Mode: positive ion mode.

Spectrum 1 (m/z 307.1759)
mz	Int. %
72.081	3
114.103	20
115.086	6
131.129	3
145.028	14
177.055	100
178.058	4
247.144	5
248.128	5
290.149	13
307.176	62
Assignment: Level 2: Feruloyl agmatine | C15H22N4O3 | [M+H]+ | COc1cc(C=CC(=O)NCCCCN=C(N)N)ccc1O. Retention 2.5 min.
Assigned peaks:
- 72.081 C4H10N+
- 114.103 C5H12N3+ (*CCCCN=C(N)N)
- 131.129 C5H15N4+ (*NCCCCN=C(N)N)
- 145.028 C9H5O2+
- 177.055 C10H9O3+ feruloyl acylium
- 307.176 precursor

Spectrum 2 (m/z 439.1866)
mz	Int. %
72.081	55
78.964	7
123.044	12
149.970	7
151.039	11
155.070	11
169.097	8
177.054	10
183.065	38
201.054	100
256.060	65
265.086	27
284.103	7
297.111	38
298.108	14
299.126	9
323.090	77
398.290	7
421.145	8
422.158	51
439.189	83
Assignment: The ion is C24H27N2O6+. Estimated probability 0.94. Retention 2.5 min.
Assigned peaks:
- 72.081 C4H10N+
- 123.044 C7H7O2+
- 151.039 C8H7O3+
- 155.070 C8H11O3+
- 169.097 C8H13N2O2+
- 183.065 C9H11O4+
- 201.054 C12H9O3+
- 256.060 C14H10NO4+
- 265.086 C17H13O3+
- 297.111 C18H17O4+
- 298.108 C17H16NO4+
- 422.158 C24H24NO6+ loss of NH3
- 439.189 precursor

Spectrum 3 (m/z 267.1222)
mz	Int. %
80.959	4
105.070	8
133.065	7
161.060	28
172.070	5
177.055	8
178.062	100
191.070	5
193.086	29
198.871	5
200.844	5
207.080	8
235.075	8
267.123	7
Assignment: The ion is C14H19O5+. Estimated probability 0.99. Retention 2.5 min.
Assigned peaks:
- 105.070 C8H9+
- 133.065 C9H9O+
- 161.060 C10H9O2+
- 177.055 C10H9O3+ loss of C4H10O2
- 178.062 C10H10O3+•
- 191.070 C11H11O3+ loss of C3H8O2
- 193.086 C11H13O3+ loss of C3H6O2
- 267.123 precursor

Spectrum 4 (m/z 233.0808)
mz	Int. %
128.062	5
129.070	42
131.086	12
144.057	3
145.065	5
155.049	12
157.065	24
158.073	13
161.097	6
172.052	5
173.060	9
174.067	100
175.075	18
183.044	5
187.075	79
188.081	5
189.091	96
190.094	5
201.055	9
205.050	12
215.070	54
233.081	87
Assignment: Ion C13H13O4+, likely [M+H]+ of C13H12O4; structure open. Estimated probability 0.94. Retention 2.6 min.
Assigned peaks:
- 129.070 C10H9+
- 131.086 C10H11+
- 145.065 C10H9O+ loss of C3H4O3
- 155.049 C11H7O+ loss of C2H6O3
- 157.065 C11H9O+ loss of C2H4O3
- 158.073 C11H10O+•
- 161.097 C11H13O+ loss of C2O3
- 173.060 C11H9O2+ loss of C2H4O2
- 174.067 C11H10O2+•
- 175.075 C11H11O2+ loss of C2H2O2
- 183.044 C12H7O2+ loss of CH6O2
- 187.075 C12H11O2+ loss of CH2O2
- 189.091 C12H13O2+ loss of CO2
- 201.055 C12H9O3+ loss of CH4O
- 205.050 C11H9O4+ loss of C2H4
- 215.070 C13H11O3+ loss of H2O
- 233.081 precursor

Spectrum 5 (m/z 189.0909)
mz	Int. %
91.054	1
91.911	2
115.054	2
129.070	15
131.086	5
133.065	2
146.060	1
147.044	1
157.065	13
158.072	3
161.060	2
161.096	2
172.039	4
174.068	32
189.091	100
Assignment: The ion is C12H13O2+. Estimated probability 1.00. Retention 2.6 min.
Assigned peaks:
- 115.054 C9H7+ loss of C3H6O2
- 129.070 C10H9+ loss of C2H4O2
- 131.086 C10H11+ loss of C2H2O2
- 133.065 C9H9O+ loss of C3H4O
- 147.044 C9H7O2+ loss of C3H6
- 157.065 C11H9O+ loss of CH4O
- 161.060 C10H9O2+ loss of C2H4
- 161.096 C11H13O+ loss of CO
- 174.068 C11H10O2+•
- 189.091 precursor

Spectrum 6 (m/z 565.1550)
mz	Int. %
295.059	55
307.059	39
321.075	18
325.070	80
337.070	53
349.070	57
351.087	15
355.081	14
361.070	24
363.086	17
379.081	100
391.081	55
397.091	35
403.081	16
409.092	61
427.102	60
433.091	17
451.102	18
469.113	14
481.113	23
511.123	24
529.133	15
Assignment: [M+H]+ of Isoschaftoside (C26H28O14); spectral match. O=c1cc(-c2ccc(O)cc2)oc2c(C3OC(CO)C(O)C(O)C3O)c(O)c(C3OCC(O)C(O)C3O)c(O)c12 The spectrum does not separate it from Schaftoside (O=c1cc(-c2ccc(O)cc2)oc2c(C3OCC(O)C(O)C3O)c(O)c(C3OC(CO)C(O)C(O)C3O)c(O)c12). Retention 2.7 min.
Assigned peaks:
- 295.059 C17H11O5+
- 307.059 C18H11O5+
- 321.075 C19H13O5+
- 325.070 C18H13O6+
- 337.070 C19H13O6+
- 351.087 C20H15O6+
- 355.081 C19H15O7+
- 397.091 C21H17O8+
- 403.081 C23H15O7+
- 427.102 C22H19O9+
- 433.091 C24H17O8+
- 451.102 C24H19O9+
- 469.113 C24H21O10+ loss of C2H8O4
- 481.113 C25H21O10+ loss of CH8O4
- 511.123 C26H23O11+ loss of 3 H2O
- 529.133 C26H25O12+ loss of 2 H2O

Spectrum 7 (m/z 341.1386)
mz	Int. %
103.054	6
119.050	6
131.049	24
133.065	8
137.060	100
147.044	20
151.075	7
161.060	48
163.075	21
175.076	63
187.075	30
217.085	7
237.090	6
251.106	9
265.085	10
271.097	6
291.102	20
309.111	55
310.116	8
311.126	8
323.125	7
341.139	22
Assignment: The ion is C20H21O5+. Estimated probability 1.00. Retention 2.7 min.
Assigned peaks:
- 103.054 C8H7+
- 119.050 C8H7O+
- 131.049 C9H7O+
- 133.065 C9H9O+
- 137.060 C8H9O2+
- 147.044 C9H7O2+
- 151.075 C9H11O2+
- 161.060 C10H9O2+
- 163.075 C10H11O2+
- 175.076 C11H11O2+
- 187.075 C12H11O2+
- 217.085 C13H13O3+
- 237.090 C16H13O2+
- 251.106 C17H15O2+ loss of C3H6O3
- 271.097 C16H15O4+ loss of C4H6O
- 291.102 C19H15O3+ loss of CH6O2
- 341.139 precursor

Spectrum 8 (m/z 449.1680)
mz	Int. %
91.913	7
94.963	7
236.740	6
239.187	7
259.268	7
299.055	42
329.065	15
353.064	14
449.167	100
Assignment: No confident match or formula. Retention 2.8 min.

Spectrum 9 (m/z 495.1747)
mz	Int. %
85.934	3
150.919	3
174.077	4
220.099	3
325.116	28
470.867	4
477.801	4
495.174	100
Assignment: Unknown. Retention 2.8 min.

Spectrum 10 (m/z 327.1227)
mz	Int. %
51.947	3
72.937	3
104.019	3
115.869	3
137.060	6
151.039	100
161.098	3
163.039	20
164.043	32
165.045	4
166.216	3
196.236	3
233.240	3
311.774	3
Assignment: No annotation. Retention 2.8 min.

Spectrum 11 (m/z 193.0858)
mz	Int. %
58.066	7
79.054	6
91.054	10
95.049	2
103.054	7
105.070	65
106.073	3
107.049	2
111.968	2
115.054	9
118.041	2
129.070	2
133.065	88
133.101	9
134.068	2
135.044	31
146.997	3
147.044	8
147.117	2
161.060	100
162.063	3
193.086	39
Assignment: [M+H-H2O]+ of Sinapyl alcohol (C11H14O4); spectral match. COc1cc(C=CCO)cc(OC)c1O A positional isomer or stereoisomer could give the same spectrum. Retention 2.9 min.
Assigned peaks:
- 79.054 C6H7+
- 91.054 C7H7+ benzyl/tropylium
- 95.049 C6H7O+ loss of C5H6O2
- 103.054 C8H7+ loss of C3H6O3
- 105.070 C8H9+ loss of C3H4O3
- 115.054 C9H7+ loss of C2H6O3
- 129.070 C10H9+ loss of CH2O2 + H2O
- 133.065 C9H9O+ loss of C2H4O2
- 135.044 C8H7O2+ loss of C3H6O
- 147.044 C9H7O2+ loss of C2H6O
- 161.060 C10H9O2+ loss of CH4O
- 193.086 precursor

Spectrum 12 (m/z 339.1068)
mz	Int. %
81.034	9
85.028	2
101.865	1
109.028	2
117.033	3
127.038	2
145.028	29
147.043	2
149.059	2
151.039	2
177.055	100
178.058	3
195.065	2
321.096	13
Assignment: The ion is C16H19O8+. Class: Cinnamic acids and derivatives. Estimated probability 1.00. Retention 3.0 min.
Assigned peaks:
- 81.034 C5H5O+
- 145.028 C9H5O2+
- 177.055 C10H9O3+
- 321.096 C16H17O7+ loss of H2O

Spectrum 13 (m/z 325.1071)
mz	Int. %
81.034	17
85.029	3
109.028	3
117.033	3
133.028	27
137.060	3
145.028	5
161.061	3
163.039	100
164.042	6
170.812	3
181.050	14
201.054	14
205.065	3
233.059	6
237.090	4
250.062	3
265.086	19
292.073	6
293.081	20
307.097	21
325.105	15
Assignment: The ion is C19H17O5+. Estimated probability 0.99. Retention 3.0 min.
Assigned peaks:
- 81.034 C5H5O+
- 133.028 C8H5O2+
- 145.028 C9H5O2+
- 163.039 C9H7O3+
- 181.050 C9H9O4+
- 201.054 C12H9O3+
- 233.059 C16H9O2+ loss of C3H8O3
- 237.090 C16H13O2+ loss of C3H4O3
- 265.086 C17H13O3+ loss of C2H4O2
- 293.081 C18H13O4+ loss of CH4O
- 307.097 C19H15O4+ loss of H2O
- 325.105 precursor

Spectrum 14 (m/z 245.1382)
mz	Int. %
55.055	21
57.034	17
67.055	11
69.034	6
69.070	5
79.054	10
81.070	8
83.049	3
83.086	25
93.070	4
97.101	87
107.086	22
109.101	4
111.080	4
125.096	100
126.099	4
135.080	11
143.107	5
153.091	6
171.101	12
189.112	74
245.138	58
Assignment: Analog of Diethyl 2-methyl-3-oxosuccinate (CCOC(=O)C(=O)C(C)C(=O)OCC); mass difference +42.0470, +C3H6. That gives C12H20O5 ([M+H]+). The link is tentative. Retention 3.0 min.
Assigned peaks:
- 55.055 C4H7+
- 57.034 C3H5O+
- 67.055 C5H7+
- 69.034 C4H5O+
- 69.070 C5H9+
- 79.054 C6H7+
- 81.070 C6H9+
- 83.086 C6H11+
- 93.070 C7H9+
- 97.101 C7H13+
- 107.086 C8H11+
- 109.101 C8H13+
- 111.080 C7H11O+
- 125.096 C8H13O+
- 135.080 C9H11O+
- 153.091 C9H13O2+ loss of C3H8O3
- 171.101 C9H15O3+ loss of C3H6O2
- 189.112 C9H17O4+ loss of C3H4O
- 245.138 precursor

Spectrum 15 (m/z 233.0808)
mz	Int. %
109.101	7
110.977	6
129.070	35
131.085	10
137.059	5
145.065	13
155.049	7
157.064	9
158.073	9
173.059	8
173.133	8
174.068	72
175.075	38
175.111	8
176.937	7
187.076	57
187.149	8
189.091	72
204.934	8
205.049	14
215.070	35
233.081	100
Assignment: The ion is C13H13O4+. Estimated probability 1.00. Retention 3.1 min.
Assigned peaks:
- 129.070 C10H9+
- 131.085 C10H11+
- 137.059 C8H9O2+ loss of C5H4O2
- 145.065 C10H9O+ loss of C3H4O3
- 155.049 C11H7O+ loss of C2H6O3
- 157.064 C11H9O+ loss of C2H4O3
- 158.073 C11H10O+•
- 173.059 C11H9O2+ loss of C2H4O2
- 174.068 C11H10O2+•
- 175.075 C11H11O2+ loss of C2H2O2
- 187.076 C12H11O2+ loss of CH2O2
- 189.091 C12H13O2+ loss of CO2
- 205.049 C11H9O4+ loss of C2H4
- 215.070 C13H11O3+ loss of H2O
- 233.081 precursor

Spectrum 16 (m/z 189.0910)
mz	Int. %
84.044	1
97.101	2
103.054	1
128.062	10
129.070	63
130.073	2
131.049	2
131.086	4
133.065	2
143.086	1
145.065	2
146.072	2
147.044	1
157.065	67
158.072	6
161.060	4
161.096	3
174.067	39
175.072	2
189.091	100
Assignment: The ion is C12H13O2+. Estimated probability 1.00. Retention 3.1 min.
Assigned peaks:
- 128.062 C10H8+•
- 129.070 C10H9+ loss of C2H4O2
- 131.086 C10H11+ loss of C2H2O2
- 157.065 C11H9O+ loss of CH4O
- 161.060 C10H9O2+ loss of C2H4
- 161.096 C11H13O+ loss of CO
- 174.067 C11H10O2+•
- 189.091 precursor

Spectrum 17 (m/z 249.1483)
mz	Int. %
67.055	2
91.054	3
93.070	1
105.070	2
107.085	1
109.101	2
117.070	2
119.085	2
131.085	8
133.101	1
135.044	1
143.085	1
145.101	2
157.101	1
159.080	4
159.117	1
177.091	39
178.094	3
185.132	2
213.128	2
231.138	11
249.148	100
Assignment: The ion is C15H21O3+. Estimated probability 1.00. Retention 3.1 min.
Assigned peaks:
- 67.055 C5H7+
- 91.054 C7H7+
- 105.070 C8H9+
- 109.101 C8H13+
- 117.070 C9H9+
- 119.085 C9H11+
- 131.085 C10H11+
- 145.101 C11H13+
- 159.080 C11H11O+ loss of C4H10O2
- 177.091 C11H13O2+ loss of C4H8O
- 185.132 C14H17+ loss of CH2O2 + H2O
- 213.128 C15H17O+ loss of 2 H2O
- 231.138 C15H19O2+ loss of H2O
- 249.148 precursor

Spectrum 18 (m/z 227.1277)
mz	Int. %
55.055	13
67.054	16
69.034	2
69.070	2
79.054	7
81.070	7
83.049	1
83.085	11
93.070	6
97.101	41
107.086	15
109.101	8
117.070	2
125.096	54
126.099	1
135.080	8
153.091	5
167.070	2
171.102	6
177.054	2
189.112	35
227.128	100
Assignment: The ion is C12H19O4+. Estimated probability 1.00. Retention 3.1 min.
Assigned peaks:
- 55.055 C4H7+
- 67.054 C5H7+
- 79.054 C6H7+
- 81.070 C6H9+
- 83.085 C6H11+
- 93.070 C7H9+
- 97.101 C7H13+
- 107.086 C8H11+
- 109.101 C8H13+
- 125.096 C8H13O+
- 135.080 C9H11O+ loss of C3H8O3
- 153.091 C9H13O2+ loss of C3H6O2
- 171.102 C9H15O3+ loss of C3H4O
- 189.112 C9H17O4+ loss of C3H2
- 227.128 precursor

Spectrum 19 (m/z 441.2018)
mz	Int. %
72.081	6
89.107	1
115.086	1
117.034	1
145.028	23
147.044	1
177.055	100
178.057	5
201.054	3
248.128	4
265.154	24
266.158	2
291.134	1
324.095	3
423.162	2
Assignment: Tentative: Diferuloyl putrescine (C24H28N2O6, [M+H]+), COc1cc(C=CC(=O)NCCCCNC(=O)C=Cc2ccc(O)c(OC)c2)ccc1O, or a close isomer. Retention 3.2 min.
Assigned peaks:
- 115.086 C5H11N2O+
- 117.034 C8H5O+
- 145.028 C9H5O2+
- 177.055 C10H9O3+
- 248.128 C14H18NO3+
- 265.154 C14H21N2O3+
- 291.134 C15H19N2O4+

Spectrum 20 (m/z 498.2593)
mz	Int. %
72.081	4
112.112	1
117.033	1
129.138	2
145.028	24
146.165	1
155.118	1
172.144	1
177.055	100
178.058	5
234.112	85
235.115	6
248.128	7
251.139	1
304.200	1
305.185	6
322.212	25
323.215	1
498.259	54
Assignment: Putatively Di-feruloyl-spermidine (C27H35N3O6, [M+H]+): c1(C=CC(=O)NCCCNCCCCNC(=O)C=Cc2ccc(O)c(OC)c2)ccc(O)c(OC)c1. Retention 3.2 min.
Assigned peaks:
- 145.028 C9H5O2+
- 146.165 C7H20N3+
- 177.055 C10H9O3+ feruloyl acylium
- 234.112 C13H16NO3+ (*CCCNC(=O)C=Cc1ccc(O)c(OC)c1)
- 322.212 C17H28N3O3+
- 498.259 precursor

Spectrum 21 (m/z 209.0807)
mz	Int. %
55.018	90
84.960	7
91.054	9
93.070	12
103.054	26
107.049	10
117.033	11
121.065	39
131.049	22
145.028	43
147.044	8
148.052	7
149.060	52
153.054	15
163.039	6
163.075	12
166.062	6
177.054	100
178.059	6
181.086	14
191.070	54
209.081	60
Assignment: Neutral formula C11H12O4 ([M+H]+); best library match Sinapaldehyde, SMILES COc1cc(C=CC=O)cc(OC)c1O. Retention 3.2 min.
Assigned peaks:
- 55.018 C3H3O+
- 91.054 C7H7+ benzyl/tropylium
- 93.070 C7H9+
- 103.054 C8H7+
- 107.049 C7H7O+
- 117.033 C8H5O+ loss of C3H8O3
- 121.065 C8H9O+ loss of C3H4O3
- 131.049 C9H7O+ loss of C2H6O3
- 145.028 C9H5O2+ loss of C2H8O2
- 147.044 C9H7O2+ coumaroyl acylium
- 149.060 C9H9O2+ loss of C2H4O2
- 153.054 C8H9O3+ (*c1cc(OC)c(O)c(OC)c1)
- 177.054 C10H9O3+ feruloyl acylium
- 191.070 C11H11O3+ loss of H2O
- 209.081 precursor

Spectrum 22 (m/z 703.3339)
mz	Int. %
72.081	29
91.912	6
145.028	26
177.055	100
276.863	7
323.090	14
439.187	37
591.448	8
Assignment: Ion C38H47N4O9+, likely [M+H]+ of C38H46N4O9; structure open. Estimated probability 0.93. Retention 3.2 min.
Assigned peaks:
- 72.081 C4H10N+
- 145.028 C9H5O2+
- 177.055 C10H9O3+
- 323.090 C17H13N3O4+•
- 439.187 C24H27N2O6+

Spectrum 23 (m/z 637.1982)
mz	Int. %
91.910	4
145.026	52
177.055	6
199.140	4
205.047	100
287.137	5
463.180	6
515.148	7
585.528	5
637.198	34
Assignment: No confident match or formula. Retention 3.4 min.

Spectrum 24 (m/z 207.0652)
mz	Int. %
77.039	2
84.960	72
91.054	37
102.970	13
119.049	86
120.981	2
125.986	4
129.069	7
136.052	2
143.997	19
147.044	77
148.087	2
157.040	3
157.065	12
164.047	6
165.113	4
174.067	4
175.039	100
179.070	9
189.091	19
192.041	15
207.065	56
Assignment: The ion is C11H11O4+. Class: Cinnamic acids and derivatives. Estimated probability 1.00. Retention 3.4 min.
Assigned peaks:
- 91.054 C7H7+
- 119.049 C8H7O+ loss of C3H4O3
- 129.069 C10H9+ loss of CH2O4
- 147.044 C9H7O2+ loss of C2H4O2
- 175.039 C10H7O3+ loss of CH4O
- 179.070 C10H11O3+ loss of CO
- 192.041 C10H8O4+•
- 207.065 precursor

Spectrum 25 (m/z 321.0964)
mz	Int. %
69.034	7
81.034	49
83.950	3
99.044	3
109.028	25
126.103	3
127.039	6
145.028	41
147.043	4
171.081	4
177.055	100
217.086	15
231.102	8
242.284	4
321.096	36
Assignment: The ion is C16H17O7+. Class: Cinnamic acids and derivatives. Estimated probability 0.94. Retention 3.4 min.
Assigned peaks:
- 69.034 C4H5O+
- 81.034 C5H5O+
- 109.028 C6H5O2+
- 127.039 C6H7O3+
- 145.028 C9H5O2+
- 171.081 C12H11O+
- 177.055 C10H9O3+
- 217.086 C13H13O3+
- 231.102 C14H15O3+ loss of C2H2O4
- 321.096 precursor

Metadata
Source given for the study: C57BL/6N
MS platform: Q Exactive
Study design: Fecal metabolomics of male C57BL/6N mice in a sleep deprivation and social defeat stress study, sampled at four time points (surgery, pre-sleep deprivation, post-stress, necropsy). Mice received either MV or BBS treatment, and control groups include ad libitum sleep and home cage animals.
This injection: method: C18 reverse phase, positive mode, Q Exactive; material: rodent bedding; extract: methanol-water (1:1); latitude and longitude as deposited: 42.06 N, 87.67 W; time: surgery
Dataset: ONR Primary - Stool
Keywords: sleep, GNPS, ONR, Stool, Metabolomics
